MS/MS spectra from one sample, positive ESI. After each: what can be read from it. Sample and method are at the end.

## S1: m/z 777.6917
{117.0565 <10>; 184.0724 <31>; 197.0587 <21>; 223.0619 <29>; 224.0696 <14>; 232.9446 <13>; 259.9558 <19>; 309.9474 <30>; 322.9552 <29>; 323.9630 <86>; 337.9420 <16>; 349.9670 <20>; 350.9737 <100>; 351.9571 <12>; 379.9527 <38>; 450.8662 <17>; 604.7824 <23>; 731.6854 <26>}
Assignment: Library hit: Thyroxine; C15H11I4NO4; [M+H]+; Ic1cc(CC(N)C(=O)O)cc(I)c1Oc1cc(I)c(O)c(I)c1. No standard was run, so an isomer is possible. It comes off at 12.4 min.

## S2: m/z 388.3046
{60.0801 <15> [C3H10N+]; 67.0534 <9> [C5H7+]; 70.0643 <18> [C4H8N+]; 79.0533 <7> [C6H7+]; 81.0689 <7> [C6H9+]; 85.0274 <100> [C4H5O2+]; 91.0532 <8> [C7H7+]; 93.0688 <8> [C7H9+]; 95.0844 <6> [C7H11+]; 99.0429 <12> [C5H7O2+]; 105.0688 <6> [C8H9+]; 115.0853 <40>; 116.0692 <7> [C5H10NO2+]; 116.0887 <12>; 145.0480 <7> [C6H9O4+]; 149.0693 <13>; 240.0665 <11>; 388.3053 <40> [C21H42NO5+ (precursor)]}
Assignment: CAR 14:0;O, C21H41NO5, [M+H]+; acylcarnitine by its class-specific fragments. Only the carbons, unsaturation and extra oxygens of the chain are known. It comes off at 12.4 min.

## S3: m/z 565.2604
{57.0694 <4> [C4H9+]; 81.0695 <5> [C6H9+]; 109.1009 <4>; 123.0410 <8> [C5H8NaO2+]; 125.9993 <3>; 162.9999 <3>; 171.1150 <3>; 184.0729 <7>; 199.0200 <14> [C6H8NaO6+]; 389.2284 <100> [C21H34NaO5+]; 444.8064 <4>}
Assignment: C27H42NaO11+; most likely C27H42O11 as [M+Na]+. No structure assigned. Likely class: Steroids and steroid derivatives. It comes off at 12.4 min.
Candidates for C27H42O11 [M+Na]+, with the chance of each: Cortolone-3-glucuronide, CC12CC(OC3OC(C(=O)O)C(O)C(O)C3O)CCC1CCC1C2C(=O)CC2(C)C1CCC2(O)C(O)CO 45%; CC12CCC(O)CC1CCC1C2C(O)CC2(C)C1CCC2(O)C(=O)COC1OC(C(=O)O)C(O)C(O)C1O 15%; CC12CCC(OC3OC(C(=O)O)C(O)C(O)C3O)CC1CCC1C2C(O)CC2(C)C1CCC2(O)C(=O)CO 12%; CC(=O)C1CCC2C3CCC4CC(O)(OC5OC(C(=O)O)C(O)C(O)C5O)C(O)(O)CC4(C)C3CCC12C 3%; none of these 25%

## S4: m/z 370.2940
{60.0804 <11> [C3H10N+]; 85.0277 <100> [C4H5O2+]; 144.1011 <3>; 211.2048 <2>; 313.2364 <5>}
Assignment: Ion formula C21H40NO4+; adduct and structure open. Likely class: Fatty Acyls. It comes off at 12.4 min.

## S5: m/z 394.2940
{55.0537 <3>; 60.0802 <14> [C3H10N+]; 67.0536 <3>; 69.0692 <5> [C5H9+]; 81.0691 <4> [C6H9+]; 83.0847 <3>; 85.0276 <100> [C4H5O2+]; 95.0846 <5> [C7H11+]; 109.1001 <3>; 144.1008 <4>; 217.1935 <2>; 235.2042 <3>; 337.2354 <2>}
Assignment: Ion formula C23H40NO4+; adduct and structure open. It comes off at 12.4 min.

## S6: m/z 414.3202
{55.0539 <34> [C4H7+]; 67.0537 <100> [C5H7+]; 79.0536 <92> [C6H7+]; 81.0693 <72> [C6H9+]; 85.0277 <61> [C4H5O2+]; 91.0537 <79> [C7H7+]; 93.0692 <96> [C7H9+]; 95.0849 <60> [C7H11+]; 105.0692 <62> [C8H9+]; 107.0848 <42> [C8H11+]; 109.1004 <28> [C8H13+]; 117.0691 <34> [C9H9+]; 119.0848 <52> [C9H11+]; 131.0847 <40> [C10H11+]; 133.1004 <29> [C10H13+]; 145.1004 <30> [C11H13+]; 344.9756 <35>; 355.2621 <76>}
Assignment: [M+H]+ of CAR 16:1;O, C23H43NO5 (rule-based lipid annotation). It comes off at 12.4 min.

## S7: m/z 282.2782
{55.0537 <10> [C4H7+]; 56.0490 <10> [C3H6N+]; 57.0693 <12> [C4H9+]; 67.0536 <7> [C5H7+]; 69.0692 <9> [C5H9+]; 71.0848 <4> [C5H11+]; 79.0536 <4> [C6H7+]; 81.0691 <7> [C6H9+]; 82.0644 <3> [C5H8N+]; 83.0847 <6> [C6H11+]; 93.0690 <3> [C7H9+]; 95.0846 <6> [C7H11+]; 97.1002 <3> [C7H13+]; 134.0953 <11>; 252.2672 <5> [C17H34N+ loss of CH2O]; 264.2671 <6> [C18H34N+ loss of H2O]; 270.9930 <2>; 282.2777 <100> [C18H36NO+ (precursor)]}
Assignment: Ion formula C18H36NO+; adduct and structure open. It comes off at 12.4 min.

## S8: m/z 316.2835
{55.0539 <15> [C4H7+]; 57.0696 <29> [C4H9+]; 60.0441 <32>; 69.0694 <22> [C5H9+]; 70.0647 <26>; 81.0695 <28> [C6H9+]; 85.0279 <94> [C4H5O2+]; 88.0752 <100>; 95.0851 <15> [C7H11+]; 106.0857 <29>; 244.1165 <30>; 255.2321 <31>; 256.2635 <29>; 270.1322 <21>; 288.1447 <40>; 298.1276 <21>; 298.3118 <36>; 301.1205 <22>}
Assignment: Ion formula C18H38NO3+; adduct and structure open. It comes off at 12.5 min.

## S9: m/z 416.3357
{55.0538 <34> [C4H7+]; 60.0803 <20> [C3H10N+]; 67.0537 <83> [C5H7+]; 69.0693 <29> [C5H9+]; 73.0462 <27>; 79.0536 <54> [C6H7+]; 81.0692 <62> [C6H9+]; 85.0277 <100> [C4H5O2+]; 91.0535 <33> [C7H7+]; 93.0691 <57> [C7H9+]; 95.0848 <45> [C7H11+]; 105.0691 <38> [C8H9+]; 107.0848 <32> [C8H11+]; 119.0847 <27> [C9H11+]; 131.0846 <22> [C10H11+]; 133.1003 <22> [C10H13+]; 345.9764 <27>; 357.2783 <79>}
Assignment: CAR 16:0;O, C23H45NO5, [M+H]+; acylcarnitine by its class-specific fragments. It comes off at 12.5 min.

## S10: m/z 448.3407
{60.0803 <26> [C3H10N+]; 67.0537 <15> [C5H7+]; 81.0693 <17> [C6H9+]; 85.0278 <100> [C4H5O2+]; 93.0691 <17> [C7H9+]; 95.0849 <23> [C7H11+]; 100.1114 <27> [C6H14N+]; 131.0595 <25>; 145.1003 <22> [C11H13+]; 167.0156 <15>; 168.0186 <15>; 169.0111 <36>; 288.0618 <27>; 309.2568 <42>; 323.0978 <40>; 337.2512 <18> [C24H33O+]; 355.2623 <27>; 448.3410 <41> [C27H46NO4+ (precursor)]}
Assignment: Lipid: CAR 20:4 (C27H45NO4, [M+H]+). Double-bond position and branching are not determined. It comes off at 12.5 min.

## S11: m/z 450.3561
{57.0698 <14> [C4H9+]; 60.0804 <15> [C3H10N+]; 69.0696 <13> [C5H9+]; 81.0692 <25> [C6H9+]; 85.0278 <93> [C4H5O2+]; 86.0960 <13> [C5H12N+]; 93.0691 <14> [C7H9+]; 95.0849 <29> [C7H11+]; 121.1010 <11> [C9H13+]; 184.0725 <24> [C9H12O4+•]; 207.0914 <19>; 217.0316 <12>; 275.1608 <100>; 389.1938 <14>; 391.2816 <21> [C24H39O4+ loss of C3H9N]; 418.2310 <12>; 433.1819 <25>; 450.3552 <32> [C27H48NO4+ (precursor)]}
Assignment: acylcarnitine; CAR 20:3; C27H47NO4; [M+H]+. Double-bond position and branching are not determined. It comes off at 12.5 min.

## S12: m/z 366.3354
{55.0540 <8> [C4H7+]; 57.0696 <3>; 67.0539 <4>; 69.0695 <11> [C5H9+]; 81.0694 <5> [C6H9+]; 83.0850 <8> [C6H11+]; 85.0279 <5> [C4H5O2+]; 93.0694 <2>; 95.0849 <4> [C7H11+]; 97.1007 <4> [C7H13+]; 109.1006 <3>; 309.2776 <100> [C20H37O2+ loss of C3H7N]}
Assignment: Ion formula C23H44NO2+; adduct and structure open. It comes off at 12.5 min.

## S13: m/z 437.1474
{153.0689 <6> [C12H9+]; 178.0768 <7>; 180.0797 <27> [C13H10N+]; 190.0640 <25> [C14H8N+]; 191.0717 <3>; 192.0673 <5>; 203.0570 <8> [C8H12ClN2O2+]; 205.0752 <2> [C14H9N2+]; 206.0828 <16> [C14H10N2+•]; 207.0905 <100> [C14H11N2+]; 235.0966 <50> [C14H11N4+]; 261.1813 <6>}
Assignment: [M+H]+, C22H21ClN6O2, CCCCc1nc(Cl)c(C(=O)O)n1Cc1ccc(-c2ccccc2-c2nn[nH]n2)cc1, Losartan carboxylic acid [level 2]. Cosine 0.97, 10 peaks. It comes off at 12.5 min.

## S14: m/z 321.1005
{81.0693 <19> [C6H9+]; 93.0694 <16> [C7H9+]; 95.0847 <25> [C7H11+]; 103.0537 <53> [C8H7+]; 107.0849 <15> [C8H11+]; 109.1003 <14> [C8H13+]; 111.0546 <53> [C5H7N2O+]; 121.0640 <46> [C8H9O+]; 131.0597 <89> [C8H7N2+]; 139.0497 <27> [C6H7N2O2+]; 150.0655 <36> [C7H8N3O+]; 167.0153 <100> [C8H7O2S+]; 222.1019 <19> [C14H12N3+ loss of H5NO3S]; 261.0309 <17> [C12H9N2O3S+ loss of C2H8N2]; 263.1234 <19>; 263.1605 <41>; 286.0635 <39> [C14H12N3O2S+ loss of H2O + NH3]; 289.0256 <23>}
Assignment: C14H17N4O3S+; most likely C14H16N4O3S as [M+H]+. No structure assigned. It comes off at 12.5 min.
Candidates for C14H16N4O3S [M+H]+, with the chance of each: Cc1cnc(C(=O)NCCc2ccc(S(N)(=O)=O)cc2)cn1 48%; Cc1cncc(C(=O)NCCc2ccc(S(N)(=O)=O)cc2)n1 14%; none of these 38%

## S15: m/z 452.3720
{60.0803 <12> [C3H10N+]; 69.0694 <4> [C5H9+]; 81.0693 <6> [C6H9+]; 83.0852 <4> [C6H11+]; 84.0802 <10> [C5H10N+]; 85.0277 <100> [C4H5O2+]; 86.0959 <4>; 95.0848 <5> [C7H11+]; 97.1006 <5> [C7H13+]; 109.1002 <3>; 144.1006 <4>; 184.0724 <25> [C9H12O4+•]; 199.0206 <6>; 217.0314 <10>; 277.1767 <8>; 393.2986 <8> [C24H41O4+ loss of C3H9N]; 406.3485 <6>; 452.3712 <38> [C27H50NO4+ (precursor)]}
Assignment: Level 3: CAR 20:2 | C27H49NO4 | [M+H]+. The chain is known only by its carbons and double bonds. It comes off at 12.5 min.

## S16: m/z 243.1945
{55.0539 <50> [C4H7+]; 67.0537 <59> [C5H7+]; 69.0693 <23> [C5H9+]; 79.0535 <13> [C6H7+]; 81.0693 <60> [C6H9+]; 83.0849 <29> [C6H11+]; 91.0535 <17> [C7H7+]; 93.0693 <19> [C7H9+]; 95.0848 <100> [C7H11+]; 97.1005 <14> [C7H13+]; 105.0692 <24> [C8H9+]; 107.0848 <15> [C8H11+]; 109.1004 <37> [C8H13+]; 119.0846 <17> [C9H11+]; 131.0848 <18> [C10H11+]; 133.1004 <17> [C10H13+]; 145.1005 <15> [C11H13+ loss of C3H14O3]; 147.1158 <15> [C11H15+ loss of C3H12O3]}
Assignment: C14H27O3+; most likely C14H26O3 as [M+H]+. No structure assigned. It comes off at 12.5 min.

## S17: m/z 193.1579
{55.0538 <42> [C4H7+]; 67.0537 <56> [C5H7+]; 79.0536 <50> [C6H7+]; 81.0693 <80> [C6H9+]; 91.0535 <100> [C7H7+]; 93.0691 <48> [C7H9+]; 95.0849 <53> [C7H11+ loss of C6H10O]; 105.0692 <80> [C8H9+ loss of C5H12O]; 107.0849 <41> [C8H11+ loss of C5H10O]; 109.0641 <39> [C7H9O+ loss of C6H12]; 119.0485 <32>; 119.0848 <71> [C9H11+ loss of C4H10O]; 120.0518 <36>; 130.9238 <39>; 133.1004 <63> [C10H13+ loss of C3H8O]; 147.1160 <35> [C11H15+ loss of C2H6O]; 178.0768 <57>; 193.1580 <49> [C13H21O+ (precursor)]}
Assignment: Ion formula C13H21O+; adduct and structure open. It comes off at 12.5 min.

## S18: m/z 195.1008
{67.0537 <26> [C5H7+]; 71.0486 <98> [C4H7O+]; 79.0537 <39> [C6H7+]; 91.0536 <25> [C7H7+]; 93.0692 <35> [C7H9+]; 95.0849 <30> [C7H11+]; 107.0849 <24> [C8H11+ loss of C3H4O3]; 108.0563 <33> [C7H8O+•]; 121.0278 <27> [C7H5O2+ loss of C4H10O]; 123.0433 <23> [C7H7O2+ loss of C4H8O]; 135.0433 <39> [C8H7O2+ loss of C3H8O]; 135.0797 <22> [C9H11O+ loss of C2H4O2]; 138.0656 <85>; 153.0540 <35> [C8H9O3+ loss of C3H6]; 163.0384 <49>; 163.0747 <100> [C10H11O2+ loss of CH4O]; 177.0904 <27> [C11H13O2+ loss of H2O]; 195.1013 <72> [C11H15O3+ (precursor)]}
Assignment: Ion formula C11H15O3+; adduct and structure open. It comes off at 12.5 min.

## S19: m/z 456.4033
{55.0539 <2>; 57.0696 <4>; 60.0804 <12> [C3H10N+]; 71.0848 <2>; 81.0692 <3>; 85.0278 <100> [C4H5O2+]; 87.0434 <3>; 95.0850 <4>; 103.0385 <3>; 109.1005 <3>; 123.0410 <3>; 184.0723 <5>; 281.2098 <3>; 313.0440 <2>; 337.2755 <2>; 397.3287 <4> [C24H45O4+ loss of C3H9N]; 456.4045 <24> [C27H54NO4+ (precursor)]}
Assignment: Level 3: CAR 20:0 | C27H53NO4 | [M+H]+. Branching and the place of the chain on the backbone are not determined. It comes off at 12.6 min.

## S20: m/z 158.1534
{55.0538 <4>; 56.0491 <4>; 57.0695 <98> [C4H9+]; 68.0490 <3>; 70.0646 <5> [C4H8N+ loss of C5H12O]; 71.0486 <3>; 74.0594 <3>; 81.0329 <3>; 86.0595 <3>; 88.0751 <3>; 98.0595 <6>; 100.0751 <3>; 102.0544 <4>; 102.0907 <91> [C5H12NO+ loss of C4H8]; 112.0750 <4>; 115.0537 <3>; 143.0829 <5>; 158.1534 <100> [C9H20NO+ (precursor)]}
Assignment: C9H20NO+; most likely C9H19NO as [M+H]+. No structure assigned. It comes off at 12.6 min.

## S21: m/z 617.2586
{57.0696 <13> [C4H9+]; 67.0538 <15> [C5H7+]; 71.0851 <11> [C5H11+]; 81.0694 <17> [C6H9+]; 95.0850 <17> [C7H11+]; 146.0571 <11>; 202.0830 <100>; 297.1223 <42> [C17H17N2O3+]; 299.1378 <25> [C17H19N2O3+]; 301.1134 <13> [C13H19NO7+•]; 313.1158 <25> [C17H17N2O4+]; 313.1513 <98>; 314.1546 <19>; 315.1646 <43> [C13H23N4O5+]; 325.1509 <43> [C16H23NO6+•]; 462.2001 <14> [C26H28N3O5+]; 581.2364 <23> [C33H33N4O6+ loss of 2 H2O]; 599.2452 <26> [C33H35N4O7+ loss of H2O]}
Assignment: C33H37N4O8+; most likely C33H36N4O8 as [M+H]+. No structure assigned. Likely class: Tetrapyrroles and derivatives. It comes off at 12.6 min.

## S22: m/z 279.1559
{57.0695 <28> [C4H9+]; 67.0537 <57> [C5H7+]; 69.0693 <29> [C5H9+]; 71.0850 <24> [C5H11+]; 79.0537 <24> [C6H7+]; 81.0693 <64> [C6H9+]; 93.0692 <36> [C7H9+]; 95.0848 <62> [C7H11+]; 109.1005 <36> [C8H13+]; 121.1003 <26> [C9H13+]; 149.0225 <35>; 219.0560 <32>; 219.0896 <49>; 229.0003 <31>; 237.0999 <40>; 261.0785 <28>; 261.1473 <22>; 279.1560 <100> [C14H24NaO4+ (precursor)]}
Assignment: Ion formula C14H24NaO4+; adduct and structure open. Another ion of the same compound would help confirm this. It comes off at 12.6 min.

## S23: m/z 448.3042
{76.0386 <54> [C2H6NO2+]; 95.0846 <17> [C7H11+]; 107.0846 <17> [C8H11+]; 145.1001 <37> [C11H13+]; 158.0800 <30> [C7H12NO3+]; 159.1159 <24> [C12H15+]; 199.1471 <32> [C15H19+]; 209.1311 <44> [C16H17+]; 211.1472 <18> [C16H19+]; 213.1625 <42> [C16H21+]; 227.1416 <36> [C16H19O+]; 227.1781 <23> [C17H23+]; 309.2565 <64> [C23H33+]; 319.2407 <63> [C24H31+]; 337.2511 <100> [C24H33O+]; 355.2617 <34> [C24H35O2+ loss of C2H7NO3]; 412.2832 <92> [C26H38NO3+ loss of 2 H2O]; 430.2943 <18>}
Assignment: Neutral formula C26H43NO6 ([M+H-H2O]+); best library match glycocholic acid, SMILES C12CC(O)CCC1(C)C1CC(O)C3(C)C(C(C)CCC(=O)NCC(=O)O)CCC3C1C(O)C2. Regioisomers cannot be ruled out by MS2. Belongs to Steroids and steroid derivatives. It comes off at 12.6 min.

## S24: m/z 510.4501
{57.0695 <3>; 60.0803 <17> [C3H10N+]; 69.0693 <2>; 71.0850 <2>; 81.0694 <2>; 83.0849 <3>; 85.0277 <100> [C4H5O2+]; 86.0957 <17> [C5H12N+]; 97.1006 <2>; 104.1063 <42> [C5H14NO+]; 124.9990 <8>; 144.1010 <4>; 181.0251 <5>; 184.0725 <32> [C9H12O4+•]; 240.0987 <4>; 251.0647 <6>; 381.1634 <2>; 510.4506 <35> [C31H60NO4+ (precursor)]}
Assignment: [M+H]+ of CAR 24:1, C31H59NO4 (rule-based lipid annotation). It comes off at 12.6 min.

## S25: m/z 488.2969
{98.0203 <1> [C2H5NNaO2+]; 184.0720 <1>; 395.2545 <1> [C26H35O3+ loss of H8NNaO3]; 413.2647 <13>; 452.2688 <2>; 470.2855 <11> [C26H41NNaO5+ loss of H2O]; 488.2959 <100> [C26H43NNaO6+ (precursor)]}
Assignment: Level 2: glycocholic acid | C26H43NO6 | [M+Na]+ | C(CC(=O)NCC(=O)O)C(C)C1CCC2C3C(O)CC4CC(O)CCC4(C)C3CC(O)C12C. Belongs to Lipids and lipid-like molecules > Steroids and steroid derivatives. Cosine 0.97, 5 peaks. It comes off at 12.6 min.

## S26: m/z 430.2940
{60.0805 <50> [C3H10N+]; 76.0389 <76> [C2H6NO2+]; 81.0694 <18> [C6H9+]; 107.0849 <24> [C8H11+]; 119.0849 <19> [C9H11+]; 145.1003 <18> [C11H13+]; 147.1161 <19> [C11H15+]; 158.0805 <46> [C7H12NO3+]; 159.1161 <26> [C12H15+]; 199.1473 <38> [C15H19+]; 209.1317 <48> [C16H17+]; 211.1474 <23> [C16H19+]; 213.1629 <44> [C16H21+]; 227.1421 <34> [C16H19O+]; 227.1785 <25> [C17H23+]; 319.2407 <65> [C24H31+]; 337.2513 <100> [C24H33O+ loss of C2H7NO3]; 412.2828 <83> [C26H38NO3+ loss of H2O]}
Assignment: Ion formula C26H40NO4+; adduct and structure open. Likely class: Steroids and steroid derivatives. It comes off at 12.6 min.

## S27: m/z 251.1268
{55.0539 <3>; 57.0694 <9> [C4H9+]; 67.0537 <3>; 69.0693 <3>; 79.0537 <3>; 81.0692 <4> [C6H9+]; 93.0691 <3>; 95.0484 <4> [C6H7O+]; 95.0847 <4> [C7H11+]; 121.0274 <3>; 121.1003 <3>; 135.0431 <11> [C8H7O2+]; 139.0381 <17> [C7H7O3+]; 153.0538 <26> [C8H9O3+ loss of C6H10O]; 167.0848 <7> [C13H11+ loss of CH8O4]; 178.0764 <3>; 195.0798 <3>; 209.1163 <100> [C12H17O3+ loss of C2H2O]}
Assignment: C14H19O4+; most likely C14H18O4 as [M+H]+. No structure assigned. It comes off at 12.7 min.

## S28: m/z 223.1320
{55.0538 <35> [C4H7+]; 57.0694 <69> [C4H9+]; 59.0486 <36> [C3H7O+]; 69.0693 <38> [C5H9+]; 73.0641 <79> [C4H9O+]; 81.0691 <34> [C6H9+]; 93.0691 <58> [C7H9+]; 95.0847 <38> [C7H11+]; 107.0847 <90> [C8H11+]; 111.0796 <42> [C7H11O+]; 121.1003 <48> [C9H13+]; 125.0951 <34> [C8H13O+ loss of C5H6O2]; 135.0431 <64> [C8H7O2+ loss of C5H12O]; 135.1159 <100> [C10H15+ loss of C3H4O3]; 153.0536 <33> [C8H9O3+ loss of C5H10]; 167.0691 <35> [C9H11O3+ loss of C4H8]; 167.1420 <48> [C11H19O+ loss of C2O2]; 223.1315 <56> [C13H19O3+ (precursor)]}
Assignment: Ion formula C13H19O3+; adduct and structure open. It comes off at 12.7 min.

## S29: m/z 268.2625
{55.0537 <16> [C4H7+]; 57.0695 <32> [C4H9+]; 67.0537 <9> [C5H7+]; 69.0694 <17> [C5H9+]; 71.0850 <20> [C5H11+]; 79.0533 <8> [C6H7+]; 81.0692 <20> [C6H9+]; 83.0850 <13> [C6H11+]; 93.0692 <16> [C7H9+]; 95.0849 <19> [C7H11+]; 109.1006 <9> [C8H13+]; 119.0850 <10> [C9H11+]; 121.1004 <9> [C9H13+]; 136.0607 <23>; 197.1312 <6>; 222.0580 <11>; 250.0526 <13>; 268.2625 <100> [C17H34NO+ (precursor)]}
Assignment: Ion formula C17H34NO+; adduct and structure open. It comes off at 12.7 min.

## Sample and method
Organism: Homo sapiens
Mass spectrometer: Orbitrap Fusion Lumos
Method: C18 HSS T3, positive mode
Material: plasma (NIST RM 8231 suite)
Group: suite 1 material C
Extract: cold ethanol protein precipitation
Title: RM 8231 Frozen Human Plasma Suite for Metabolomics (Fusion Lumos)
